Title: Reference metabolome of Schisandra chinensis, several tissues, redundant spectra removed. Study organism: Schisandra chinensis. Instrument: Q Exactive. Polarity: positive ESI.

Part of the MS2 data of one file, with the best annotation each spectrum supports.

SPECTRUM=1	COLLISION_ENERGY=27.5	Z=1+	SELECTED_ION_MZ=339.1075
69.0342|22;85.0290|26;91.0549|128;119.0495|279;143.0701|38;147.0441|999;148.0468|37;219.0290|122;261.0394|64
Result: Ion formula C16H19O8+; adduct and structure open.
Fragment ions: 261.0394: C13H9O6+; 219.0290: C11H7O5+; 147.0441: C9H7O2+; 119.0495: C8H7O+; 91.0549: C7H7+

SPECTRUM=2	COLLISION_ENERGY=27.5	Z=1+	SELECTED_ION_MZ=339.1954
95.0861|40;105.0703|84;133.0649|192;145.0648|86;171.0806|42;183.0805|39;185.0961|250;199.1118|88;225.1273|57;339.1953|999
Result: Ion formula C22H27O3+; adduct and structure open.
Fragment ions: 339.1953: C22H27O3+ precursor; 225.1273: C16H17O+; 199.1118: C14H15O+; 185.0961: C13H13O+; 183.0805: C13H11O+; 171.0806: C12H11O+; 145.0648: C10H9O+; 133.0649: C9H9O+; 105.0703: C8H9+; 95.0861: C7H11+

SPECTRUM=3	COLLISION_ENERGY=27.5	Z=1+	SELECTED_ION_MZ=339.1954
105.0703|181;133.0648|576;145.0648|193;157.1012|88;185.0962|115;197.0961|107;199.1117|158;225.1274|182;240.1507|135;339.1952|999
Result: Ion formula C22H27O3+; adduct and structure open.
Fragment ions: 339.1952: C22H27O3+ precursor; 240.1507: C17H20O+•; 225.1274: C16H17O+; 199.1117: C14H15O+; 197.0961: C14H13O+; 185.0962: C13H13O+; 157.1012: C12H13+; 145.0648: C10H9O+; 133.0648: C9H9O+; 105.0703: C8H9+

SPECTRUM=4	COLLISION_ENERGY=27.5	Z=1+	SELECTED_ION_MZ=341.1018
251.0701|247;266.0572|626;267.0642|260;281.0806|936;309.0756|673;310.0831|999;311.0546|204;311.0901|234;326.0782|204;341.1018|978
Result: Ion formula C19H17O6+; adduct and structure open.
Fragment ions: 341.1018: C19H17O6+ precursor; 326.0782: C18H14O6+•; 311.0546: C17H11O6+; 310.0831: C18H14O5+•; 309.0756: C18H13O5+; 281.0806: C17H13O4+; 266.0572: C16H10O4+•; 251.0701: C16H11O3+

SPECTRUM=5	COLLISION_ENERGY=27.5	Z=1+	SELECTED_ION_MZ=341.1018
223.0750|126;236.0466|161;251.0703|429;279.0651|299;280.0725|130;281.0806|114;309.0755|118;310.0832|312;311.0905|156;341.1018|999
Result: Ion formula C19H17O6+; adduct and structure open.
Fragment ions: 341.1018: C19H17O6+ precursor; 310.0832: C18H14O5+•; 309.0755: C18H13O5+; 281.0806: C17H13O4+; 280.0725: C17H12O4+•; 279.0651: C17H11O4+; 251.0703: C16H11O3+; 236.0466: C15H8O3+•; 223.0750: C15H11O2+

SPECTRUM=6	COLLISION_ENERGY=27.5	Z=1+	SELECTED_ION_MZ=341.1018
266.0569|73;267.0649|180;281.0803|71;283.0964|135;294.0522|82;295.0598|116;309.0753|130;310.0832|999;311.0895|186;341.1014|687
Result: Ion formula C19H17O6+; adduct and structure open.
Fragment ions: 341.1014: C19H17O6+ precursor; 310.0832: C18H14O5+•; 309.0753: C18H13O5+; 295.0598: C17H11O5+; 283.0964: C17H15O4+; 267.0649: C16H11O4+

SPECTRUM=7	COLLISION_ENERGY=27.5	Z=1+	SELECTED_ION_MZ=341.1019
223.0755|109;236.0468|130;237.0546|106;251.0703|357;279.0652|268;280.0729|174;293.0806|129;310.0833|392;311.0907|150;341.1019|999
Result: Ion formula C19H17O6+; adduct and structure open.
Fragment ions: 341.1019: C19H17O6+ precursor; 310.0833: C18H14O5+•; 293.0806: C18H13O4+; 280.0729: C17H12O4+•; 279.0652: C17H11O4+; 251.0703: C16H11O3+; 237.0546: C15H9O3+; 236.0468: C15H8O3+•; 223.0755: C15H11O2+

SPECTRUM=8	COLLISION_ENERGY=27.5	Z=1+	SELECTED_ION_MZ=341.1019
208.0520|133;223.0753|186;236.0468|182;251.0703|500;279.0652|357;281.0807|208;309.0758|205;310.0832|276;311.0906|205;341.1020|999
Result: Ion formula C19H17O6+; adduct and structure open.
Fragment ions: 341.1020: C19H17O6+ precursor; 310.0832: C18H14O5+•; 309.0758: C18H13O5+; 281.0807: C17H13O4+; 279.0652: C17H11O4+; 251.0703: C16H11O3+; 236.0468: C15H8O3+•; 223.0753: C15H11O2+; 208.0520: C14H8O2+•

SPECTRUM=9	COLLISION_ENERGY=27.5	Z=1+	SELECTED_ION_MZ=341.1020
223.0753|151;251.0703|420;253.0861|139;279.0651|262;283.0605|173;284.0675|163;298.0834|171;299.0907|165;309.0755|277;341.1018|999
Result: Ion formula C19H17O6+; adduct and structure open.
Fragment ions: 341.1018: C19H17O6+ precursor; 309.0755: C18H13O5+; 298.0834: C17H14O5+•; 284.0675: C16H12O5+•; 283.0605: C16H11O5+; 279.0651: C17H11O4+; 253.0861: C16H13O3+; 251.0703: C16H11O3+; 223.0753: C15H11O2+
Chance of each structure for C19H16O6 [M+H]+: COC(=O)c1cc2c(c3c1ccc1c(OC)cc(OC)cc13)OCO2 (0.19); COc1c2c(cc3c1-c1ccc(OC)c(=O)cc1C(=O)CC3)OCO2 (0.09); other (0.72)

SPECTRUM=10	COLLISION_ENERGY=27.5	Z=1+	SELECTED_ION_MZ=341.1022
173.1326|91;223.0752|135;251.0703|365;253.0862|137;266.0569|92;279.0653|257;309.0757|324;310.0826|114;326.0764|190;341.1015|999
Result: Ion formula C19H17O6+; adduct and structure open.
Fragment ions: 341.1015: C19H17O6+ precursor; 309.0757: C18H13O5+; 279.0653: C17H11O4+; 266.0569: C16H10O4+•; 253.0862: C16H13O3+; 251.0703: C16H11O3+; 223.0752: C15H11O2+

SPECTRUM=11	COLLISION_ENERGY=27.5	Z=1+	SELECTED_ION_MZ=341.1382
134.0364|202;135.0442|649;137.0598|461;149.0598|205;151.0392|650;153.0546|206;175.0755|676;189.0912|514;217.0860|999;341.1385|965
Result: Ion formula C20H21O5+; adduct and structure open.
Fragment ions: 341.1385: C20H21O5+ precursor; 217.0860: C13H13O3+; 189.0912: C12H13O2+; 175.0755: C11H11O2+; 153.0546: C8H9O3+; 151.0392: C8H7O3+; 149.0598: C9H9O2+; 137.0598: C8H9O2+; 135.0442: C8H7O2+; 134.0364: C8H6O2+•

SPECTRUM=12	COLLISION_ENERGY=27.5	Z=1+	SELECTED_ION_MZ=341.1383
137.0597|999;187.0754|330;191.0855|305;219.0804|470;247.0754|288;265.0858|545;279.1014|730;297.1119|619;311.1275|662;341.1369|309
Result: Ion formula C20H21O5+; adduct and structure open.
Fragment ions: 341.1369: C20H21O5+ precursor; 311.1275: C19H19O4+; 297.1119: C18H17O4+; 279.1014: C18H15O3+; 265.0858: C17H13O3+; 247.0754: C17H11O2+; 219.0804: C16H11O+; 191.0855: C15H11+; 187.0754: C12H11O2+; 137.0597: C8H9O2+
